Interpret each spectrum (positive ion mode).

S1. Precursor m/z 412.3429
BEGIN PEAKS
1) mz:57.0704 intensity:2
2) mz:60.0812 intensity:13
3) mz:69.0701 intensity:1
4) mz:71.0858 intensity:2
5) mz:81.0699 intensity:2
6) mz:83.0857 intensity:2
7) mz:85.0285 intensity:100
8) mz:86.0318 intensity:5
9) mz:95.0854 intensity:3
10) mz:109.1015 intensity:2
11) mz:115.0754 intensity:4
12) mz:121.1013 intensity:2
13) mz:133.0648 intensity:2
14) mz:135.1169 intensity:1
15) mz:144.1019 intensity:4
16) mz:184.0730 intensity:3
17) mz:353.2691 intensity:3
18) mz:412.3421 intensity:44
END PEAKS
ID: Lipid: CAR 17:1 (C24H45NO4, [M+H]+). tR 5.2 min.
Peaks: m/z 412.3421 C24H46NO4+ precursor | m/z 115.0754 C6H11O2+ | m/z 85.0285 C4H5O2+ | m/z 60.0812 C3H10N+

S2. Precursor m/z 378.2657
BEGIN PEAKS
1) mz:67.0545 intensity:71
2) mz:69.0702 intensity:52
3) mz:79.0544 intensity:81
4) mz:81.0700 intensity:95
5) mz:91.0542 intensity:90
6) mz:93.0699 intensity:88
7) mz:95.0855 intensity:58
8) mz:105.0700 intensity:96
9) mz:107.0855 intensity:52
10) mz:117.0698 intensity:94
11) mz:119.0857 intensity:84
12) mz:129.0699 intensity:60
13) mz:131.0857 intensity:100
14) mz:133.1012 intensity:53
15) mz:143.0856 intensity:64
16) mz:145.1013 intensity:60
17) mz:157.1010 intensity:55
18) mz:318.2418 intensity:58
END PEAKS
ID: The ion is best explained as C22H36NO4+. tR 5.0 min.
Peaks: m/z 318.2418 C20H32NO2+ (loss of C2H4O2) | m/z 157.1010 C12H13+ | m/z 145.1013 C11H13+ | m/z 143.0856 C11H11+ | m/z 133.1012 C10H13+ | m/z 131.0857 C10H11+ | m/z 129.0699 C10H9+ | m/z 119.0857 C9H11+ | m/z 117.0698 C9H9+ | m/z 107.0855 C8H11+ | m/z 105.0700 C8H9+ | m/z 95.0855 C7H11+ | m/z 93.0699 C7H9+ | m/z 91.0542 C7H7+ | m/z 81.0700 C6H9+ | m/z 79.0544 C6H7+ | m/z 69.0702 C5H9+ | m/z 67.0545 C5H7+

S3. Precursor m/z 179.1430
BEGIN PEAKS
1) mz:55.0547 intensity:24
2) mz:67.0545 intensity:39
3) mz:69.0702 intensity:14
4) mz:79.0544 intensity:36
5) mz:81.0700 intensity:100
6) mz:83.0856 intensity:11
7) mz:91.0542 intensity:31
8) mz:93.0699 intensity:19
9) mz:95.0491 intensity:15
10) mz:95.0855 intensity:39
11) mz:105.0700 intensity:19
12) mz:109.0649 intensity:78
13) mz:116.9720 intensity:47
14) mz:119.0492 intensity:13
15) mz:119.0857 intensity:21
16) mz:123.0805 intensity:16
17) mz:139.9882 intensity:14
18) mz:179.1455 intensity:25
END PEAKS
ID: The ion is C12H19O+. tR 5.4 min.
Peaks: m/z 123.0805 C8H11O+ (loss of C4H8) | m/z 119.0857 C9H11+ (loss of C3H8O) | m/z 109.0649 C7H9O+ (loss of C5H10) | m/z 105.0700 C8H9+ (loss of C4H10O) | m/z 95.0855 C7H11+ (loss of C5H8O) | m/z 95.0491 C6H7O+ (loss of C6H12) | m/z 93.0699 C7H9+ (loss of C5H10O) | m/z 91.0542 C7H7+ (loss of C5H12O) | m/z 83.0856 C6H11+ (loss of C6H8O) | m/z 81.0700 C6H9+ (loss of C6H10O) | m/z 79.0544 C6H7+ | m/z 69.0702 C5H9+ | m/z 67.0545 C5H7+ | m/z 55.0547 C4H7+

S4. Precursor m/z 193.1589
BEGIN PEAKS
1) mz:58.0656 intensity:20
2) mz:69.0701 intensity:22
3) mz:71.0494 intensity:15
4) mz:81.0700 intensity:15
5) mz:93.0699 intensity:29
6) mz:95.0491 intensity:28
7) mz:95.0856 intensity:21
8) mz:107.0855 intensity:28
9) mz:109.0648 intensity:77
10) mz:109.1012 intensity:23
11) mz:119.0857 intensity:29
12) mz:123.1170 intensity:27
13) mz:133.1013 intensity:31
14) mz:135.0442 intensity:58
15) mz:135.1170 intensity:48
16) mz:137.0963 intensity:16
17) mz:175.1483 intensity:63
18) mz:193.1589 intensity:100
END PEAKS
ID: The ion is C13H21O+. tR 5.2 min.
Peaks: m/z 193.1589 C13H21O+ precursor | m/z 175.1483 C13H19+ (loss of H2O) | m/z 137.0963 C9H13O+ (loss of C4H8) | m/z 135.1170 C10H15+ (loss of C3H6O) | m/z 133.1013 C10H13+ (loss of C3H8O) | m/z 123.1170 C9H15+ (loss of C4H6O) | m/z 119.0857 C9H11+ (loss of C4H10O) | m/z 109.1012 C8H13+ (loss of C5H8O) | m/z 109.0648 C7H9O+ (loss of C6H12) | m/z 107.0855 C8H11+ (loss of C5H10O) | m/z 95.0856 C7H11+ (loss of C6H10O) | m/z 95.0491 C6H7O+ (loss of C7H14) | m/z 93.0699 C7H9+ | m/z 81.0700 C6H9+ | m/z 71.0494 C4H7O+ | m/z 69.0701 C5H9+

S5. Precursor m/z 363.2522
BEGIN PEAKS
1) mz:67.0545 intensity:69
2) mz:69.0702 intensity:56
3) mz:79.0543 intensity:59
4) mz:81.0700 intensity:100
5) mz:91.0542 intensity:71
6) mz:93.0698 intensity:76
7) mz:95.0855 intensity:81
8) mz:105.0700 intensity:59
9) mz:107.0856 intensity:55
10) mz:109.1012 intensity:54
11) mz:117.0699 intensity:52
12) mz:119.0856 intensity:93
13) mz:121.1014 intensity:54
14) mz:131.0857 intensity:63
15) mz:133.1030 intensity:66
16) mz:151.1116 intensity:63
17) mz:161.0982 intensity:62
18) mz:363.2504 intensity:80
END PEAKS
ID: The ion is C22H35O4+. tR 5.2 min.
Peaks: m/z 363.2504 C22H35O4+ precursor | m/z 151.1116 C10H15O+ | m/z 131.0857 C10H11+ | m/z 121.1014 C9H13+ | m/z 119.0856 C9H11+ | m/z 117.0699 C9H9+ | m/z 109.1012 C8H13+ | m/z 107.0856 C8H11+ | m/z 105.0700 C8H9+ | m/z 95.0855 C7H11+ | m/z 93.0698 C7H9+ | m/z 91.0542 C7H7+ | m/z 81.0700 C6H9+ | m/z 79.0543 C6H7+ | m/z 69.0702 C5H9+ | m/z 67.0545 C5H7+

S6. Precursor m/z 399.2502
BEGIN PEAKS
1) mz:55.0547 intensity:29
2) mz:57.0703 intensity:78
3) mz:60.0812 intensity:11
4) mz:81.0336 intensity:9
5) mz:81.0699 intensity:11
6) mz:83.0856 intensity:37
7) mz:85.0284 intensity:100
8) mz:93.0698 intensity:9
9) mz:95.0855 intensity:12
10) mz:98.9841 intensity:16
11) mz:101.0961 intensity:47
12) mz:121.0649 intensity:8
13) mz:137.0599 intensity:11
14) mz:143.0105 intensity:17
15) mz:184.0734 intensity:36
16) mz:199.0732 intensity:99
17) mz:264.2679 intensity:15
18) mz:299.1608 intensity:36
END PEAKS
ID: Formula C19H32N6O2 ([M+Na]+), rings plus double bonds: 7. No structure assigned. tR 5.3 min.
Peaks: m/z 184.0734 C10H11NNaO+ | m/z 143.0105 C7H4NaO2+ | m/z 137.0599 C8H9O2+ | m/z 121.0649 C8H9O+ | m/z 101.0961 C6H13O+ | m/z 95.0855 C7H11+ | m/z 93.0698 C7H9+ | m/z 85.0284 C4H5O2+ | m/z 83.0856 C6H11+ | m/z 81.0699 C6H9+ | m/z 81.0336 C5H5O+ | m/z 60.0812 C3H10N+ | m/z 57.0703 C4H9+ | m/z 55.0547 C4H7+

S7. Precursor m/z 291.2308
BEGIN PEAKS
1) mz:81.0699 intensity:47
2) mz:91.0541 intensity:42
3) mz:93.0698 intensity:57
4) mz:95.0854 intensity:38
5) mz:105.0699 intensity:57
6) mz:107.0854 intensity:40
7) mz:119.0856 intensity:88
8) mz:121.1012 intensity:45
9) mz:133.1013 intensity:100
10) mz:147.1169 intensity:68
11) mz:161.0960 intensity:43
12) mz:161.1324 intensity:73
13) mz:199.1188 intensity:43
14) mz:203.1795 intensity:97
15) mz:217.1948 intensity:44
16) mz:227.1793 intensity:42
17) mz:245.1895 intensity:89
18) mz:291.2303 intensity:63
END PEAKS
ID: The ion is C19H31O2+. tR 5.5 min.
Peaks: m/z 291.2303 C19H31O2+ precursor | m/z 245.1895 C17H25O+ (loss of C2H6O) | m/z 227.1793 C17H23+ (loss of C2H8O2) | m/z 217.1948 C16H25+ (loss of C3H6O2) | m/z 203.1795 C15H23+ (loss of C4H8O2) | m/z 161.1324 C12H17+ | m/z 161.0960 C11H13O+ | m/z 147.1169 C11H15+ | m/z 133.1013 C10H13+ | m/z 121.1012 C9H13+ | m/z 119.0856 C9H11+ | m/z 107.0854 C8H11+ | m/z 105.0699 C8H9+ | m/z 95.0854 C7H11+ | m/z 93.0698 C7H9+ | m/z 91.0541 C7H7+ | m/z 81.0699 C6H9+

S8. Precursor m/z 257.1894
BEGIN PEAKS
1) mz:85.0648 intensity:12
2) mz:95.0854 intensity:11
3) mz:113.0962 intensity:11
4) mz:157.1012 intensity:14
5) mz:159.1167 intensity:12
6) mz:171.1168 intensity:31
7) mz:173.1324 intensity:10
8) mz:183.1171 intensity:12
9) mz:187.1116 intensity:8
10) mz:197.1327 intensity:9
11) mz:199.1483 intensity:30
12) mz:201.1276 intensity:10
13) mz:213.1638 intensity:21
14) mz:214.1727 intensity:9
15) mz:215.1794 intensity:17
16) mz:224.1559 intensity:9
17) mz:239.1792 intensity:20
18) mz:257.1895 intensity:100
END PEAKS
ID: The ion is C18H25O+. Class: Prenol lipids. tR 5.4 min.
Peaks: m/z 257.1895 C18H25O+ precursor | m/z 239.1792 C18H23+ (loss of H2O) | m/z 224.1559 C17H20+• | m/z 215.1794 C16H23+ (loss of C2H2O) | m/z 214.1727 C16H22+• | m/z 213.1638 C16H21+ (loss of C2H4O) | m/z 201.1276 C14H17O+ (loss of C4H8) | m/z 199.1483 C15H19+ (loss of C3H6O) | m/z 197.1327 C15H17+ (loss of C3H8O) | m/z 187.1116 C13H15O+ (loss of C5H10) | m/z 183.1171 C14H15+ (loss of C4H10O) | m/z 173.1324 C13H17+ (loss of C5H8O) | m/z 171.1168 C13H15+ (loss of C5H10O) | m/z 159.1167 C12H15+ (loss of C6H10O) | m/z 157.1012 C12H13+ | m/z 113.0962 C7H13O+ | m/z 95.0854 C7H11+ | m/z 85.0648 C5H9O+

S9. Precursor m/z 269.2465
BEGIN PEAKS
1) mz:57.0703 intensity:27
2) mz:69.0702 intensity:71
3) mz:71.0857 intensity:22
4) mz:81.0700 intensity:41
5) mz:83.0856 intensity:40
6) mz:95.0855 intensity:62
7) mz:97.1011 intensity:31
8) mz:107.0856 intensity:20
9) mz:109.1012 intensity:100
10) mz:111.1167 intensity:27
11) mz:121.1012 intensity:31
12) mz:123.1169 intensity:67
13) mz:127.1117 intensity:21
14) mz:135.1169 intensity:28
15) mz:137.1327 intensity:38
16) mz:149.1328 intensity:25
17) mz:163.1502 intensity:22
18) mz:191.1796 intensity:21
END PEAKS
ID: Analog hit: FA 18:1 | [M+H]+ | delta -14.0157 | -CH2. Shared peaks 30, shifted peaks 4. That gives C17H32O2 ([M+H]+). Reads as one CH2 fewer (demethylated form or lower homolog). Treat the relationship as a lead only. tR 5.4 min.
Peaks: m/z 191.1796 C14H23+ (loss of C3H10O2) | m/z 137.1327 C10H17+ | m/z 135.1169 C10H15+ | m/z 127.1117 C8H15O+ | m/z 123.1169 C9H15+ | m/z 121.1012 C9H13+ | m/z 111.1167 C8H15+ | m/z 109.1012 C8H13+ | m/z 107.0856 C8H11+ | m/z 97.1011 C7H13+ | m/z 95.0855 C7H11+ | m/z 83.0856 C6H11+ | m/z 81.0700 C6H9+ | m/z 71.0857 C5H11+ | m/z 69.0702 C5H9+ | m/z 57.0703 C4H9+

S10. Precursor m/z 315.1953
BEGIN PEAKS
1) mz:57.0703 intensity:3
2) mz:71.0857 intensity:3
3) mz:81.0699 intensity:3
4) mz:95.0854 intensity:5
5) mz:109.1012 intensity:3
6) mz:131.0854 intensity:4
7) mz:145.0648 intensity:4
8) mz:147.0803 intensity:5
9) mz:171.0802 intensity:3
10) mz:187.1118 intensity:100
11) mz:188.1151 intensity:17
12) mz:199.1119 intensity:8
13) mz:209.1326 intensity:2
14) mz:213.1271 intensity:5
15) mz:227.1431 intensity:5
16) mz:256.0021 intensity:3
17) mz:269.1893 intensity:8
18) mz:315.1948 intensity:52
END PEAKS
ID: [M+H]+, C20H26O3, CC(C)c1ccc2c(c1)C(=O)CC1C(C)(C(=O)O)CCCC21C, 1,4a-dimethyl-9-oxo-7-propan-2-yl-3,4,10,10a-tetrahydro-2H-phenanthrene-1-carboxylic acid [level 2]. (Lipids and lipid-like molecules / Prenol lipids). tR 5.2 min.
Peaks: m/z 315.1948 C20H27O3+ precursor | m/z 269.1893 C19H25O+ (loss of CH2O2) | m/z 227.1431 C16H19O+ (loss of C4H8O2) | m/z 213.1271 C15H17O+ | m/z 209.1326 C16H17+ | m/z 199.1119 C14H15O+ | m/z 187.1118 C13H15O+ | m/z 171.0802 C12H11O+ | m/z 147.0803 C10H11O+ | m/z 145.0648 C10H9O+ | m/z 131.0854 C10H11+ | m/z 109.1012 C8H13+ | m/z 81.0699 C6H9+

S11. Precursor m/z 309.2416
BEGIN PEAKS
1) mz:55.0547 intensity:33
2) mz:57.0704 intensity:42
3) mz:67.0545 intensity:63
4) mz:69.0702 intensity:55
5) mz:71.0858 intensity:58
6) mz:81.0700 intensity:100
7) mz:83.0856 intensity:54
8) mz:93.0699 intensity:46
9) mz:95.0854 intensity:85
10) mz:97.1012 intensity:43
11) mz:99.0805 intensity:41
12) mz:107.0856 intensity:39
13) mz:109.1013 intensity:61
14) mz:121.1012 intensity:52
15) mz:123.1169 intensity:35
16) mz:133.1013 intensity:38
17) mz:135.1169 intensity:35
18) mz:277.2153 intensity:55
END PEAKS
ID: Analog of FA 18:2;O; mass difference +12.0000, +C. (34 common, 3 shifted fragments) Ion C19H33O3+, neutral C19H32O3. The link is tentative. tR 5.4 min.
Peaks: m/z 135.1169 C10H15+ | m/z 133.1013 C10H13+ | m/z 123.1169 C9H15+ | m/z 121.1012 C9H13+ | m/z 109.1013 C8H13+ | m/z 107.0856 C8H11+ | m/z 99.0805 C6H11O+ | m/z 97.1012 C7H13+ | m/z 95.0854 C7H11+ | m/z 93.0699 C7H9+ | m/z 83.0856 C6H11+ | m/z 81.0700 C6H9+ | m/z 71.0858 C5H11+ | m/z 69.0702 C5H9+ | m/z 67.0545 C5H7+ | m/z 57.0704 C4H9+ | m/z 55.0547 C4H7+

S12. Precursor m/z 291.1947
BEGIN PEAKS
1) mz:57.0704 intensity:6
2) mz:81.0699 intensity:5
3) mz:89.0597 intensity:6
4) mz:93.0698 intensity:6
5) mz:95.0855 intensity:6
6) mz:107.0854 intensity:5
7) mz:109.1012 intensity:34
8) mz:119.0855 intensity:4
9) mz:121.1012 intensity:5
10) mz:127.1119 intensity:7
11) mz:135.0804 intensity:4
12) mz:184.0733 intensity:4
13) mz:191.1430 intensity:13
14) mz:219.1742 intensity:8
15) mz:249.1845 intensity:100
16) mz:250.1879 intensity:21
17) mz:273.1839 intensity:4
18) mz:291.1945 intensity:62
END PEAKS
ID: The ion is C18H27O3+. tR 5.2 min.
Peaks: m/z 291.1945 C18H27O3+ precursor | m/z 273.1839 C18H25O2+ (loss of H2O) | m/z 249.1845 C16H25O2+ (loss of C2H2O) | m/z 219.1742 C15H23O+ (loss of C3H4O2) | m/z 191.1430 C13H19O+ | m/z 135.0804 C9H11O+ | m/z 127.1119 C8H15O+ | m/z 121.1012 C9H13+ | m/z 119.0855 C9H11+ | m/z 109.1012 C8H13+ | m/z 107.0854 C8H11+ | m/z 95.0855 C7H11+ | m/z 93.0698 C7H9+ | m/z 81.0699 C6H9+ | m/z 57.0704 C4H9+

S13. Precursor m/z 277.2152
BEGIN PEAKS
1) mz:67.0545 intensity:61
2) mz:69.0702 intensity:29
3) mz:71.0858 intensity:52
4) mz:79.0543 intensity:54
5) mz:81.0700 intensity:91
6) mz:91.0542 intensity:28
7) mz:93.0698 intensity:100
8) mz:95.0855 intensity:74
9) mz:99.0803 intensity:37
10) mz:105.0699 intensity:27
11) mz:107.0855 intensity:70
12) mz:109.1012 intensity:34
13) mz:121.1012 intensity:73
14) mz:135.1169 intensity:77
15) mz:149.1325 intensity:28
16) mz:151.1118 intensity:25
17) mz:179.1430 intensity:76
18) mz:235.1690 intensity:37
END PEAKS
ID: Unassigned. tR 5.3 min.

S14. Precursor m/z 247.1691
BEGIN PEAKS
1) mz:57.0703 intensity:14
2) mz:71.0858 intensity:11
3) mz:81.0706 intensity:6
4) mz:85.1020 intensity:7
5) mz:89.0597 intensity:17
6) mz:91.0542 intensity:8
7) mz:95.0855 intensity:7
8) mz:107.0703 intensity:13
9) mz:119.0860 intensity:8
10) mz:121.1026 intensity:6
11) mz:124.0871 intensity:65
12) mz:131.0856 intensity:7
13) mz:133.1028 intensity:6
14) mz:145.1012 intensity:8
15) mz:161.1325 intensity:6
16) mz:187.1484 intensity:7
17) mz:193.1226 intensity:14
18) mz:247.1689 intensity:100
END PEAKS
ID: The ion is C16H23O2+. tR 5.3 min.
Peaks: m/z 247.1689 C16H23O2+ precursor | m/z 193.1226 C12H17O2+ (loss of C4H6) | m/z 187.1484 C14H19+ (loss of C2H4O2) | m/z 161.1325 C12H17+ (loss of C4H6O2) | m/z 145.1012 C11H13+ | m/z 131.0856 C10H11+ | m/z 119.0860 C9H11+ | m/z 95.0855 C7H11+ | m/z 91.0542 C7H7+ | m/z 85.1020 C6H13+ | m/z 81.0706 C6H9+ | m/z 71.0858 C5H11+ | m/z 57.0703 C4H9+

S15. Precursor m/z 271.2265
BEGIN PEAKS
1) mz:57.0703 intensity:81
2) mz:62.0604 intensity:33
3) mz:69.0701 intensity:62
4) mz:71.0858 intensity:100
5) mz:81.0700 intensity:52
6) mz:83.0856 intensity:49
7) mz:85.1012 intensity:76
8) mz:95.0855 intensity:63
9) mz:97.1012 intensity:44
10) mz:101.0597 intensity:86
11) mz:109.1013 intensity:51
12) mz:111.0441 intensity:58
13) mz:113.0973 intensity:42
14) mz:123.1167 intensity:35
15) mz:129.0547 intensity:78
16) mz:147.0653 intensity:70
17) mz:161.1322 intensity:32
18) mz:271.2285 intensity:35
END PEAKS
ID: The ion is C16H31O3+. tR 5.3 min.
Peaks: m/z 271.2285 C16H31O3+ precursor | m/z 129.0547 C6H9O3+ | m/z 123.1167 C9H15+ | m/z 113.0973 C7H13O+ | m/z 111.0441 C6H7O2+ | m/z 109.1013 C8H13+ | m/z 101.0597 C5H9O2+ | m/z 97.1012 C7H13+ | m/z 95.0855 C7H11+ | m/z 85.1012 C6H13+ | m/z 83.0856 C6H11+ | m/z 81.0700 C6H9+ | m/z 71.0858 C5H11+ | m/z 69.0701 C5H9+ | m/z 57.0703 C4H9+

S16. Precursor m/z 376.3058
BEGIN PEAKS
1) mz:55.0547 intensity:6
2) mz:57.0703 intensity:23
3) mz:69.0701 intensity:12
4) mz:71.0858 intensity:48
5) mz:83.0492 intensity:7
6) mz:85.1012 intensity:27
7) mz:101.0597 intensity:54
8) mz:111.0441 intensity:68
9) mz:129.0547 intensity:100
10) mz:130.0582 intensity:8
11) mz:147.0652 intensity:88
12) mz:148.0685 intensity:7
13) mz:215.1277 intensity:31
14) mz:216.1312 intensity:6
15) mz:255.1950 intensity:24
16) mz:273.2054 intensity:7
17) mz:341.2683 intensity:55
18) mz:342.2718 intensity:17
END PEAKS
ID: C20H42NO5+; most likely C20H38O5 as [M+NH4]+. No structure assigned. tR 5.6 min.
Peaks: m/z 341.2683 C20H37O4+ (loss of H2O + NH3) | m/z 273.2054 C15H29O4+ | m/z 147.0652 C6H11O4+ | m/z 129.0547 C6H9O3+ | m/z 111.0441 C6H7O2+ | m/z 101.0597 C5H9O2+ | m/z 85.1012 C6H13+ | m/z 83.0492 C5H7O+ | m/z 71.0858 C5H11+ | m/z 69.0701 C5H9+ | m/z 57.0703 C4H9+ | m/z 55.0547 C4H7+

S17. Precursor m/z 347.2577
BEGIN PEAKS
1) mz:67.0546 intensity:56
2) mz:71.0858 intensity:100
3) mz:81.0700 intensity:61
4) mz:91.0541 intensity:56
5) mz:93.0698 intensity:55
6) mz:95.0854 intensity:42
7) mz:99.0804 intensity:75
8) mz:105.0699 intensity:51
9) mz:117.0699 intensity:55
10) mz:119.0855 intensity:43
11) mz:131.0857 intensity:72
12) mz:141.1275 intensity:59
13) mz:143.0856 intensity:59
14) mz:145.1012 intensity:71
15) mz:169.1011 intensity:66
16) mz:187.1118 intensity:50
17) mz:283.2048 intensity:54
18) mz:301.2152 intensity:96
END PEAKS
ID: The ion is C22H35O3+. tR 5.4 min.
Peaks: m/z 301.2152 C20H29O2+ (loss of C2H6O) | m/z 283.2048 C20H27O+ (loss of C2H8O2) | m/z 187.1118 C13H15O+ | m/z 169.1011 C13H13+ | m/z 145.1012 C11H13+ | m/z 143.0856 C11H11+ | m/z 141.1275 C9H17O+ | m/z 131.0857 C10H11+ | m/z 119.0855 C9H11+ | m/z 117.0699 C9H9+ | m/z 105.0699 C8H9+ | m/z 99.0804 C6H11O+ | m/z 95.0854 C7H11+ | m/z 93.0698 C7H9+ | m/z 91.0541 C7H7+ | m/z 81.0700 C6H9+ | m/z 71.0858 C5H11+ | m/z 67.0546 C5H7+

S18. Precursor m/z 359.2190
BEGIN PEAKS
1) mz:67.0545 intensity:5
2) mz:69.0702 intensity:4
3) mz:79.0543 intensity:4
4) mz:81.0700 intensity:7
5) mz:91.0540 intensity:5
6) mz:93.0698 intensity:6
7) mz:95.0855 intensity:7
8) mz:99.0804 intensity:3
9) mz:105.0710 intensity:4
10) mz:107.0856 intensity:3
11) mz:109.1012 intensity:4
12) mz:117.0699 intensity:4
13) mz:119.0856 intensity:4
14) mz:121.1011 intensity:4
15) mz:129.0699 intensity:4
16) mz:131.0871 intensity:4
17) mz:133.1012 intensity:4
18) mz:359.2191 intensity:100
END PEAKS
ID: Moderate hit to Canrenoic acid, OC(=O)CCC1(O)CCC2C3C=CC4=CC(=O)CCC4(C)C3CCC21C; C22H30O4 as [M+H]+. The formula is firmer than the structure. Class: Lipids and lipid-like molecules > Steroids and steroid derivatives. tR 5.1 min.
Peaks: m/z 359.2191 C22H31O4+ precursor | m/z 133.1012 C10H13+ | m/z 129.0699 C10H9+ | m/z 121.1011 C9H13+ | m/z 119.0856 C9H11+ | m/z 117.0699 C9H9+ | m/z 107.0856 C8H11+ | m/z 105.0710 C8H9+ | m/z 95.0855 C7H11+ | m/z 93.0698 C7H9+ | m/z 91.0540 C7H7+ | m/z 81.0700 C6H9+ | m/z 79.0543 C6H7+ | m/z 67.0545 C5H7+

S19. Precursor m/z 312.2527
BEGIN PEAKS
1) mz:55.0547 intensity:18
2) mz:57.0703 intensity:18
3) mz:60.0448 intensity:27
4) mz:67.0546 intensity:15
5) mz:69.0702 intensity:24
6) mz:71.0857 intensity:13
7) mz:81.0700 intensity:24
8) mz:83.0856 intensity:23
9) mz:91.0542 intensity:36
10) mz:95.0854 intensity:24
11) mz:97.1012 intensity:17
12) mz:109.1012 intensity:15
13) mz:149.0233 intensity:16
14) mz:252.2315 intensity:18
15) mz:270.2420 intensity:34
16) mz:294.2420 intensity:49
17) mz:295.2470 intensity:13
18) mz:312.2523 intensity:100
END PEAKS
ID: The ion is C18H34NO3+. tR 5.3 min.
Peaks: m/z 312.2523 C18H34NO3+ precursor | m/z 294.2420 C18H32NO2+ (loss of H2O) | m/z 270.2420 C16H32NO2+ (loss of C2H2O) | m/z 252.2315 C16H30NO+ (loss of C2H4O2) | m/z 109.1012 C8H13+ | m/z 97.1012 C7H13+ | m/z 95.0854 C7H11+ | m/z 91.0542 C7H7+ | m/z 83.0856 C6H11+ | m/z 81.0700 C6H9+ | m/z 71.0857 C5H11+ | m/z 69.0702 C5H9+ | m/z 67.0546 C5H7+ | m/z 60.0448 C2H6NO+ | m/z 57.0703 C4H9+ | m/z 55.0547 C4H7+

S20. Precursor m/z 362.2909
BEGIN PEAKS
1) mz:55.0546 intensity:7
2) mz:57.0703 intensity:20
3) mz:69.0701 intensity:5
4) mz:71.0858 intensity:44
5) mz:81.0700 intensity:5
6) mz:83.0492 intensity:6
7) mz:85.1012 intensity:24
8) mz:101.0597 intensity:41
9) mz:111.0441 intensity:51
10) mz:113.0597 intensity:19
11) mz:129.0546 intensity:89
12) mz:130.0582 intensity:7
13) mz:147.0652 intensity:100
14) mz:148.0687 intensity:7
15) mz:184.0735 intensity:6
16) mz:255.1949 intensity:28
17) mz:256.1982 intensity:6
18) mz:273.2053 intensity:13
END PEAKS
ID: C19H40NO5+; most likely C19H36O5 as [M+NH4]+. No structure assigned. Class: Fatty Acyls. tR 5.4 min.
Peaks: m/z 273.2053 C15H29O4+ (loss of C4H11NO) | m/z 147.0652 C6H11O4+ | m/z 129.0546 C6H9O3+ | m/z 113.0597 C6H9O2+ | m/z 111.0441 C6H7O2+ | m/z 101.0597 C5H9O2+ | m/z 85.1012 C6H13+ | m/z 83.0492 C5H7O+ | m/z 81.0700 C6H9+ | m/z 71.0858 C5H11+ | m/z 69.0701 C5H9+ | m/z 57.0703 C4H9+ | m/z 55.0546 C4H7+

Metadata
Source: Mus musculus
Acquired on: Q-Exactive
Preparation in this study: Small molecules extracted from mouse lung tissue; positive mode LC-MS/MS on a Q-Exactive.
Run details: latitude and longitude as deposited: 32.84 N, 117.26 W; medium: high-fat diet; time: 6 weeks; genotype: LDLR knockout; material: lung tissue; treatment: air control; method: positive mode LC-MS/MS, Q-Exactive; setting: On counter
Project: Mouse Lung Tissue Extract
